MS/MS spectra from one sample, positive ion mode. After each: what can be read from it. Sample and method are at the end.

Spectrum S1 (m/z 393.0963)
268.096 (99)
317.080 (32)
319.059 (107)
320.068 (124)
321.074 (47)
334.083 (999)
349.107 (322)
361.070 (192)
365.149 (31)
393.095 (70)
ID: Composition C22H17O7+; not identified further. Possibly formed in the source. Estimated probability 0.92. RT = 3.2 min.
Annotated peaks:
  393.095 = precursor
  361.070 = C21H13O6+
  349.107 = C21H17O5+
  334.083 = C20H14O5+•
  320.068 = C19H12O5+•

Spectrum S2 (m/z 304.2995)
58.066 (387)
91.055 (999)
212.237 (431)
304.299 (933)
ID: Benzododecinium, CCCCCCCCCCCC[N+](C)(C)Cc1ccccc1 or a close isomer (C21H38N, [M]+). Estimated probability 0.97. RT = 3.3 min.
Candidates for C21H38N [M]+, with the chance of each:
  Benzododecinium, CCCCCCCCCCCC[N+](C)(C)Cc1ccccc1 (0.97)
  something else (0.03)
Annotated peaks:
  304.299 = precursor
  212.237 = C14H30N+
  91.055 = C7H7+
  58.066 = C3H8N+

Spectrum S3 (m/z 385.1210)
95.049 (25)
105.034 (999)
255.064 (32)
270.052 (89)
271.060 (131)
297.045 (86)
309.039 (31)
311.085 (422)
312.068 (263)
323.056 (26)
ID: No confident match or formula. RT = 3.3 min

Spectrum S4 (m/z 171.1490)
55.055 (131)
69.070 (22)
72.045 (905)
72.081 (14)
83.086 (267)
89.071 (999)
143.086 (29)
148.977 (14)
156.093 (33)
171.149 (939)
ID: Likely formula C9H18N2O ([M+H]+, ion C9H19N2O+). Estimated probability 0.90. RT = 3.2 min.
Candidates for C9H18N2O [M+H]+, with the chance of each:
  3-Cyclohexyl-1,1-dimethylurea, CN(C)C(=O)NC1CCCCC1 (0.28)
  something else (0.72)
Annotated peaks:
  171.149 = precursor
  89.071 = C3H9N2O+
  83.086 = C6H11+
  72.045 = C3H6NO+
  55.055 = C4H7+

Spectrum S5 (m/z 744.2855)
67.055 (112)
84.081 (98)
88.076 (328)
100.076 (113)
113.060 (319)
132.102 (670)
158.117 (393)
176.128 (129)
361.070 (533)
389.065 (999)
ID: Likely formula C37H45NO15 ([M+H]+, ion C37H46NO15+). Likely class: Anthracyclines. Estimated probability 1.00. RT = 3.3 min.
Candidates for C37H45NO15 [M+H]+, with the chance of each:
  COC(=O)C1c2cc3c(c(O)c2C(OC2CC(N(C)C)C(OC4CC(O)C(O)C(C)O4)C(C)O2)CC1(O)CC(C)=O)C(=O)c1c(O)ccc(O)c1C3=O (in silico) (0.07)
  COC(=O)C1c2c(O)c3c(c(O)c2C(OC2CC(N(C)C)C(OC4CC(O)C(O)C(C)O4)C(C)O2)CC1(O)CC(C)=O)C(=O)c1c(O)cccc1C3=O (in silico) (0.03)
  something else (0.90)
Annotated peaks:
  389.065 = C22H13O7+
  361.070 = C21H13O6+
  176.128 = C8H18NO3+
  158.117 = C8H16NO2+
  132.102 = C6H14NO2+
  113.060 = C6H9O2+
  100.076 = C5H10NO+
  88.076 = C4H10NO+
  84.081 = C5H10N+
  67.055 = C5H7+

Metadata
Species: Streptomyces sp.
MS platform: Q Exactive HF
Title: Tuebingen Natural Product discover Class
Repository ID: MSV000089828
